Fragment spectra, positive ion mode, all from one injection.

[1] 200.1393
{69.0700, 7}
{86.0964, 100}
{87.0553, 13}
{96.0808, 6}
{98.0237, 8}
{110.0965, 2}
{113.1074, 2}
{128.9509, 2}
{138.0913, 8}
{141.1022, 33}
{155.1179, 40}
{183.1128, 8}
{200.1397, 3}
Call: Best ion formula, uncertain: C9H18N3O2+. Class: Carboxylic acids and derivatives. tR 3.4 min.

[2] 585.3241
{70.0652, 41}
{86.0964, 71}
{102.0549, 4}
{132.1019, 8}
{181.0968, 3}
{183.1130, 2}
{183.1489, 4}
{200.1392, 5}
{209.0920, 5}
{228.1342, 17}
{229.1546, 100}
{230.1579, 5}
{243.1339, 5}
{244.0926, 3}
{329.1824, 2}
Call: Ion formula C26H45N6O9+; adduct and structure open. tR 3.3 min.

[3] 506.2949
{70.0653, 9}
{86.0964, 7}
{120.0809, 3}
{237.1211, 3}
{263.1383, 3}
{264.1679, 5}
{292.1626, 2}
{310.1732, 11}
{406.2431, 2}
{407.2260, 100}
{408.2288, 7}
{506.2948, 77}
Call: Likely formula C23H41N5O6 ([M+Na]+, ion C23H41N5NaO6+). Class: Polypeptides. tR 3.5 min.
Structure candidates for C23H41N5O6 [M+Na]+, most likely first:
- CC(C)CC(NC(=O)C(N)C(C)C)C(=O)NCC(=O)N1CCCC1C(=O)NC(C(=O)O)C(C)C: 0.10
- CC(C)CC(N)C(=O)NC(C(=O)NCC(=O)N1CCCC1C(=O)NC(C(=O)O)C(C)C)C(C)C (in silico): 0.03
- CCC(C)C(N)C(=O)NC(C(=O)NCC(=O)N1CCCC1C(=O)NC(C(=O)O)C(C)C)C(C)C (in silico): 0.03
- none of these: 0.84

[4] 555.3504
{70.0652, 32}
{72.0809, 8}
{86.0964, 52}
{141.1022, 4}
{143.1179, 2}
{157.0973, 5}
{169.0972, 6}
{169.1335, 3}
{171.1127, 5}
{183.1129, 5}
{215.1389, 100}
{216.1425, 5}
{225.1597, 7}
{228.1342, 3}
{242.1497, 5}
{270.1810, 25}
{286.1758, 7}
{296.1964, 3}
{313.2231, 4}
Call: Likely formula C26H46N6O7 ([M+H]+, ion C26H47N6O7+). Class: Polypeptides. tR 3.3 min.

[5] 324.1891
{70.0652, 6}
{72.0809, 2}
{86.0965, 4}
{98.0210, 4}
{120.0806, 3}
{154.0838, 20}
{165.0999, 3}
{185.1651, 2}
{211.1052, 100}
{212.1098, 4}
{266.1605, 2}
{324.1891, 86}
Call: Likely formula C14H27N3O4 ([M+Na]+, ion C14H27N3NaO4+). tR 3.2 min.

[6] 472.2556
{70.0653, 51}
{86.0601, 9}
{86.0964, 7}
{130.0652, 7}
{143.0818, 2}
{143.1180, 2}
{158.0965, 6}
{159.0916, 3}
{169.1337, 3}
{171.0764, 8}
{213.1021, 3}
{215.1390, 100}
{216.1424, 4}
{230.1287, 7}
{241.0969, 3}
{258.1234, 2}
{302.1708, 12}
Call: Likely formula C24H33N5O5 ([M+H]+, ion C24H34N5O5+). Class: Polypeptides. tR 3.3 min.
Structure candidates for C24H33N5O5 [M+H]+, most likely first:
- CC(NC(=O)C(N)Cc1c[nH]c2ccccc12)C(=O)N1CCCC1C(=O)NC(C(=O)O)C(C)C (in silico): 0.15
- CC(N)C(=O)NC(Cc1c[nH]c2ccccc12)C(=O)N1CCCC1C(=O)NC(C(=O)O)C(C)C (in silico): 0.03
- none of these: 0.82

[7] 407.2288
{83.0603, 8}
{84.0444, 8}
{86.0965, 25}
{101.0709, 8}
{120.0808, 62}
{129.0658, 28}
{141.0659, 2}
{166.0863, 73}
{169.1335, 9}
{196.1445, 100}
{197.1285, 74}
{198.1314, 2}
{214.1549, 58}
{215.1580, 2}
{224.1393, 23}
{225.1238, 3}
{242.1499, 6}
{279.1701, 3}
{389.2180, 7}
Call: Likely formula C20H30N4O5 ([M+H]+, ion C20H31N4O5+). Class: Polypeptides. tR 3.3 min.
Structure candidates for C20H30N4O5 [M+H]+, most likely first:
- Gln-Leu-Phe, CC(C)CC(NC(=O)C(N)CCC(N)=O)C(=O)NC(Cc1ccccc1)C(=O)O: 0.43
- Gln-Ile-Phe, CCC(C)C(NC(=O)C(N)CCC(N)=O)C(=O)NC(Cc1ccccc1)C(=O)O: 0.12
- none of these: 0.45

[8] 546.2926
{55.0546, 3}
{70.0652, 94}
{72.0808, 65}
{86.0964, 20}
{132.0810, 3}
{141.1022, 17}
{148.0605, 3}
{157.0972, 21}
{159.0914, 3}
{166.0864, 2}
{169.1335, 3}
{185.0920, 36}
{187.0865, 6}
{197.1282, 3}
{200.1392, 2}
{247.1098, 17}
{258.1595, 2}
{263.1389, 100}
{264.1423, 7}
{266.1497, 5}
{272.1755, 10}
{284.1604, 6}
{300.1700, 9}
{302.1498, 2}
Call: Likely formula C27H39N5O7 ([M+H]+, ion C27H40N5O7+). Class: Polypeptides. tR 3.4 min.
Structure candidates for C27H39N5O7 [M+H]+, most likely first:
- CC(C)C(NC(=O)C1CCCN1C(=O)C(N)CO)C(=O)N1CCCC1C(=O)NC(Cc1ccccc1)C(=O)O (in silico): 0.15
- none of these: 0.85

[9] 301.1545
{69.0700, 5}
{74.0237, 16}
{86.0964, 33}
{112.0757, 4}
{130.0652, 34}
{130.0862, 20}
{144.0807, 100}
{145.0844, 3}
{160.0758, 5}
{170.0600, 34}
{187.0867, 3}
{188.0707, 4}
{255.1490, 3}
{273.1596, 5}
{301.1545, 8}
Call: Ion formula C17H21N2O3+; adduct and structure open. tR 3.4 min.

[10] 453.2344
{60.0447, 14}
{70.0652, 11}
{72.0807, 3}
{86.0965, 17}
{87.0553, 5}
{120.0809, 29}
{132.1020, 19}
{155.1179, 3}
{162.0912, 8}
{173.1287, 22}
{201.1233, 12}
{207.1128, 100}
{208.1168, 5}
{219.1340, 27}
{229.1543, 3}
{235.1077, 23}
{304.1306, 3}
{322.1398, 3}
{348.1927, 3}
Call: Likely formula C21H32N4O7 ([M+H]+, ion C21H33N4O7+). Class: Polypeptides. tR 3.3 min.
Structure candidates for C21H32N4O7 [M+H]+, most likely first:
- CC(C)CC(NC(=O)C(CO)NC(=O)C(Cc1ccccc1)NC(=O)C(N)CO)C(=O)O (in silico): 0.07
- CCC(C)C(NC(=O)C(CO)NC(=O)C(Cc1ccccc1)NC(=O)C(N)CO)C(=O)O (in silico): 0.04
- none of these: 0.89

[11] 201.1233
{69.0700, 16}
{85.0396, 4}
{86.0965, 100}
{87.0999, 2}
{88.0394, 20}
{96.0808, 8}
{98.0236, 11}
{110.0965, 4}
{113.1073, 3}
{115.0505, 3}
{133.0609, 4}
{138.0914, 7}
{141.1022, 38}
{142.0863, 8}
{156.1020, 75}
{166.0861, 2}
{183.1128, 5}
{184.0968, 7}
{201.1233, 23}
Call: Best ion formula, uncertain: C9H17N2O3+. tR 3.3 min.

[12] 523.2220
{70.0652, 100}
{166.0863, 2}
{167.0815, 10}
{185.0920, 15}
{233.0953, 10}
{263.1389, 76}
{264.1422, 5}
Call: Ion formula C24H35N4O7S+; adduct and structure open. Class: Carboxylic acids and derivatives. tR 3.5 min.

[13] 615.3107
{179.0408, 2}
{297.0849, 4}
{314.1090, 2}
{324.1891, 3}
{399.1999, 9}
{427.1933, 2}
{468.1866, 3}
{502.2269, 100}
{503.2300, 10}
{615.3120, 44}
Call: Unknown. tR 3.5 min.

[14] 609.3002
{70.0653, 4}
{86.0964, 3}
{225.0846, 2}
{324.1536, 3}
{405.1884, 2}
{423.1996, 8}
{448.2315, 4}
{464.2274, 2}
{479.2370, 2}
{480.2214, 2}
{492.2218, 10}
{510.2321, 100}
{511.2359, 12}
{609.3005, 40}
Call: Likely formula C29H42N6O7 ([M+Na]+, ion C29H42N6NaO7+). tR 3.4 min.

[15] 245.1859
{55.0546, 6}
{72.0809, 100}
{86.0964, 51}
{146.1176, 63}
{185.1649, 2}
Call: Likely formula C12H24N2O3 ([M+H]+, ion C12H25N2O3+). Class: Carboxylic acids and derivatives. tR 3.4 min.

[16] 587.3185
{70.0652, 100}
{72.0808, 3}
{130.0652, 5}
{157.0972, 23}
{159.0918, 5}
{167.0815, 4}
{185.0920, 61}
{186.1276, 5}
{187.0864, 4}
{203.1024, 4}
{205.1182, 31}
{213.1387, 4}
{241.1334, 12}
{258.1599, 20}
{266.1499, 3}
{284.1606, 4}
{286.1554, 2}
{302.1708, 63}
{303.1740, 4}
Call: Ion formula C29H43N6O7+; adduct and structure open. Class: Polypeptides. tR 3.4 min.

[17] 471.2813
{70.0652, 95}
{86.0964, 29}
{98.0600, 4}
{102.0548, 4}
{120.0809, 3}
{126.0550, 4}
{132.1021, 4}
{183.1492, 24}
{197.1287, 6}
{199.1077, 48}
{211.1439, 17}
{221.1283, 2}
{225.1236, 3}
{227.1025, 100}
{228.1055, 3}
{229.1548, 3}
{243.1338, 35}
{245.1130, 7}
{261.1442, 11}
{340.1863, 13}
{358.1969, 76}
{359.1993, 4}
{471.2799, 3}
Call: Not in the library, but it fragments like diprotin A (CCC(C)C(N)C(=O)N1CCCC1C(=O)NC(C(=O)O)C(C)CC) offset by +129.0426 = +C5H7NO3. Formula C22H38N4O7, [M+H]+. The scaffold is a hypothesis. tR 3.4 min.

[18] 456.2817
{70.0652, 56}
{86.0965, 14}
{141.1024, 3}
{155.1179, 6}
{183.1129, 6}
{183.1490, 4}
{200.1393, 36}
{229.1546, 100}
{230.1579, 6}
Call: Ion formula C21H38N5O6+; adduct and structure open. tR 3.3 min.

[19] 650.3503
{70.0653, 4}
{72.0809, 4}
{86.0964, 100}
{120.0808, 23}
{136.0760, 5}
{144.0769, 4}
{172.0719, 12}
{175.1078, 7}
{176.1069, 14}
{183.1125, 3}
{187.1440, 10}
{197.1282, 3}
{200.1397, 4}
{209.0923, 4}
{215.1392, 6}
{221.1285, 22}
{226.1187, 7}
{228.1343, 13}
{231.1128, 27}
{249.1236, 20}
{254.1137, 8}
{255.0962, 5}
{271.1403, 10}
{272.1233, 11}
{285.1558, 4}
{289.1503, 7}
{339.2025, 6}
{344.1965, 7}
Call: Ion formula C30H48N7O9+; adduct and structure open. Class: Polypeptides. tR 3.4 min.

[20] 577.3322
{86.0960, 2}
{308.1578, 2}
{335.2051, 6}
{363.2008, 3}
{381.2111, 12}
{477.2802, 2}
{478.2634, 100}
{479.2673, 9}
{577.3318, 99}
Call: Likely formula C26H46N6O7 ([M+Na]+, ion C26H46N6NaO7+). Class: Polypeptides. tR 3.3 min.

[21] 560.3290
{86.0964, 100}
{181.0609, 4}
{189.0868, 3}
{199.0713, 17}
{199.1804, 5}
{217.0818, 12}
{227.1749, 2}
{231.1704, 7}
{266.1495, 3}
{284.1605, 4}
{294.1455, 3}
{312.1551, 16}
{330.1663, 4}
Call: Ion formula C25H46N5O9+; adduct and structure open. This ion alone may not settle the call. tR 3.4 min.

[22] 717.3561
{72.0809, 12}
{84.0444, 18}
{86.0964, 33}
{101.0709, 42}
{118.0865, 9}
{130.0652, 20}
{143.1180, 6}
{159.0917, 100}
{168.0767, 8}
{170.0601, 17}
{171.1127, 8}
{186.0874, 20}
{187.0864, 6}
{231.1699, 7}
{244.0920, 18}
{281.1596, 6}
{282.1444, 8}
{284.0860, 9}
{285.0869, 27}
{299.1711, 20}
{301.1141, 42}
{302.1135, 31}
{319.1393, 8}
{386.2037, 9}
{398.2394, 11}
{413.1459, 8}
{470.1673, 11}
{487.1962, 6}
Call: Likely formula C33H48N8O10 ([M+H]+, ion C33H49N8O10+). Class: Polypeptides. tR 3.4 min.
Structure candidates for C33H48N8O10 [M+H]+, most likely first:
- CC(C)CC(NC(=O)CNC(=O)C(CCC(N)=O)NC(=O)C(CC(=O)O)NC(=O)C(N)Cc1c[nH]c2ccccc12)C(=O)NC(C(=O)O)C(C)C (in silico): 0.12
- none of these: 0.88

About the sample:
Study organism: Mammalia
Mass spectrometer: Q Exactive
Extract: 50% methanol
Material: in vitro digested food
Method: LC-MS/MS, Q Exactive, DDA
Data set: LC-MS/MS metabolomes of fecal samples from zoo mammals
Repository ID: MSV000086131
